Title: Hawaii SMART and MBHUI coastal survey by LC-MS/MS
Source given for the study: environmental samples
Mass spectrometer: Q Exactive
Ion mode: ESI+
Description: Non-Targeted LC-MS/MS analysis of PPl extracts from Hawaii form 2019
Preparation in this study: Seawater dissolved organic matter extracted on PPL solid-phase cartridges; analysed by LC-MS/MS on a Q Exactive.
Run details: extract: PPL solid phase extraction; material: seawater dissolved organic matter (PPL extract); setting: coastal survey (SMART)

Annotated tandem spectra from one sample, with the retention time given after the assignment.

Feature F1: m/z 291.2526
strong (>30%): 89.0603
medium (5-30%): 85.1018 [C6H13+] 133.0861 151.0966 [C6H15O4+]
weak (<5%): 107.0707 [C4H11O3+]
Assignment: Ion formula C16H35O4+; adduct and structure open. It comes off at 627 s.

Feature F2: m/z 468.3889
strong (>30%): 85.1018 [C6H13+] 89.0603
medium (5-30%): 83.0862 [C6H11+] 87.0446 [C4H7O2+] 99.1173 [C7H15+] 103.0758 [C5H11O2+] 131.1068 [C7H15O2+] 133.0861 141.1638 [C10H21+] 177.1122 229.2162 [C14H29O2+] 243.2319 [C15H31O2+] 273.2424 451.3628 [C24H51O7+]
weak (<5%): 87.0810 [C5H11O+] 117.0912 185.1901 [C12H25O+] 287.2582
Assignment: Ion C24H54NO7+, likely [M+NH4]+ of C24H50O7; structure open. It comes off at 647 s.

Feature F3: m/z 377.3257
strong (>30%): 85.1018 [C6H13+] 89.0603 133.0861 195.1229 [C8H19O5+]
medium (5-30%): 107.0706 [C4H11O3+] 151.0967 [C6H15O4+] 177.1123 377.3276 [C21H45O5+ precursor]
weak (<5%): 83.0862 111.1173
Assignment: Ion formula C21H45O5+; adduct and structure open. Likely class: Organooxygen compounds. It comes off at 646 s.

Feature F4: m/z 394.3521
strong (>30%): 85.1018 [C6H13+] 89.0602 103.0758 [C5H11O2+] 243.2318
medium (5-30%): 83.0861 [C6H11+] 87.0810 [C5H11O+] 97.1017 [C7H13+] 99.1173 [C7H15+] 112.0760 117.0912 [C6H13O2+] 130.0863 133.0860 141.1637 [C10H21+] 185.1900 [C12H25O+] 195.1229 [C8H19O5+] 209.1383 [C9H21O5+] 301.2738 [C18H37O3+] 377.3261 [C21H45O5+]
Assignment: Ion formula C21H48NO5+; adduct and structure open. It comes off at 663 s.

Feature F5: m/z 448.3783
strong (>30%): 85.0654 [C5H9O+] 149.0962 [C10H13O+] 166.1228 [C10H16NO+]
medium (5-30%): 81.0706 [C6H9+] 84.0816 [C5H10N+] 93.0703 [C7H9+] 95.0860 [C7H11+] 107.0859 [C8H11+] 108.0813 [C7H10N+] 121.1014 [C9H13+] 125.0960 [C8H13O+] 131.0858 [C10H11+] 141.0911 [C8H13O2+] 148.1121 [C10H14N+] 167.1068 [C10H15O2+] 168.1386 [C10H18NO+] 186.1492 [C10H20NO2+] 199.1329 [C11H19O3+]
Assignment: Ion formula C28H50NO3+; adduct and structure open. It comes off at 670 s.

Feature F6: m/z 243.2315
strong (>30%): 85.1018 [C6H13+] 87.0810 [C5H11O+]
medium (5-30%): 83.0861 [C6H11+] 103.0758 [C5H11O2+]
Assignment: Ion C15H31O2+, likely [M+H]+ of C15H30O2; structure open. It comes off at 640 s.

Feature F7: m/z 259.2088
strong (>30%): 259.2091 [C15H31OS+ precursor]
medium (5-30%): 77.0063 [C2H5OS+] 83.0862 [C6H11+] 85.1018 [C6H13+] 97.1017 [C7H13+] 105.0373 [C4H9OS+] 133.0684 [C6H13OS+]
weak (<5%): 81.0705 [C6H9+] 87.0269 [C4H7S+] 91.0218 [C3H7OS+] 95.0861 [C7H11+] 101.0424 [C5H9S+] 109.1015 [C8H13+] 111.1172 [C8H15+] 115.0580 [C6H11S+] 119.0528 [C5H11OS+] 123.1171 [C9H15+] 147.0838 [C7H15OS+]
Assignment: Ion C15H31OS+, likely [M+H]+ of C15H30OS; structure open. It comes off at 619 s.

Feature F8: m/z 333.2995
strong (>30%): 85.1018 [C6H13+] 89.0603 151.0966 [C6H15O4+]
medium (5-30%): 87.0447 [C4H7O2+] 91.0548 [C7H7+] 107.0707 [C4H11O3+] 133.0861
weak (<5%): 273.2210
Assignment: Ion formula C19H41O4+; adduct and structure open. It comes off at 648 s.

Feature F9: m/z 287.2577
strong (>30%): 85.1018 [C6H13+] 89.0603
medium (5-30%): 83.0862 [C6H11+] 85.0655 [C5H9O+] 87.0447 [C4H7O2+] 131.1068 [C7H15O2+]
weak (<5%): 129.0185 129.0913 [C7H13O2+]
Assignment: Ion C17H35O3+, likely [M+H]+ of C17H34O3; structure open. It comes off at 630 s.
Candidates for C17H34O3 [M+H]+, with the chance of each: 1-[2-(2-prop-2-enoxyethoxy)ethoxy]decane, C=CCOCCOCCOCCCCCCCCCC 0.44; something else 0.56

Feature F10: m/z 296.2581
strong (>30%): 81.0705 [C6H9+] 83.0862 [C6H11+] 93.0704 [C7H9+] 95.0860 [C7H11+] 107.0859 [C8H11+] 109.1015 [C8H13+] 121.1014 [C9H13+] 123.1171 [C9H15+] 135.1169 [C10H15+] 141.1274 [C9H17O+] 153.1274 [C10H17O+] 183.1380 [C11H19O2+] 233.2265 [C17H29+] 261.2213 [C18H29O+] 279.2318 [C18H31O2+]
medium (5-30%): 79.0549 [C6H7+] 149.1325 [C11H17+] 243.2106 [C18H27+]
Assignment: Ion formula C18H34NO2+; adduct and structure open. It comes off at 618 s.

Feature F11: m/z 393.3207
strong (>30%): 85.1018 [C6H13+] 89.0603
medium (5-30%): 83.0862 [C6H11+] 87.0446 [C4H7O2+] 103.0758 [C5H11O2+] 131.1068 [C7H15O2+] 133.0861
weak (<5%): 81.0705 87.0811 [C5H11O+] 95.0861 97.1017 [C7H13+] 99.1173 117.0911 141.1637 177.1124 195.1227 [C8H19O5+] 229.2163
Assignment: Ion C21H45O6+, likely [M+H]+ of C21H44O6; structure open. It comes off at 641 s.

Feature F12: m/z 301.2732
strong (>30%): 85.1018 [C6H13+]
medium (5-30%): 81.0705 [C6H9+] 83.0862 [C6H11+] 87.0810 [C5H11O+] 95.0860 [C7H11+] 101.0601 [C5H9O2+] 103.0758 [C5H11O2+] 109.1017 [C8H13+] 133.1014 [C10H13+] 283.2062
weak (<5%): 93.0706 99.1174 [C7H15+] 105.0705 107.0861 [C8H11+] 119.0856 [C9H11+] 121.1014 159.1172 269.1894
Assignment: Ion C18H37O3+, likely [M+H]+ of C18H36O3; structure open. It comes off at 647 s.

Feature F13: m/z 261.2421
strong (>30%): 85.1018 [C6H13+]
medium (5-30%): 87.0810 [C5H11O+] 103.0758 [C5H11O2+]
weak (<5%): 99.1173
Assignment: Ion C15H33O3+, likely [M+H]+ of C15H32O3; structure open. It comes off at 638 s.
Candidates for C15H32O3 [M+H]+, with the chance of each: CCCCCCCCCCOCCOCC(C)O (in silico) 0.12; something else 0.88

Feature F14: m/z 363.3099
strong (>30%): 85.1018 [C6H13+] 89.0603
medium (5-30%): 83.0861 [C6H11+] 87.0447 [C4H7O2+] 103.0758 [C5H11O2+] 133.0861 229.2169 [C14H29O2+]
weak (<5%): 81.0706 82.0658 87.0811 [C5H11O+] 95.0861 [C7H11+] 97.1017 [C7H13+] 100.0763 107.0707 119.0857 131.1069 [C7H15O2+] 159.1169 195.1230
Assignment: Ion C20H43O5+, likely [M+H]+ of C20H42O5; structure open. It comes off at 661 s.
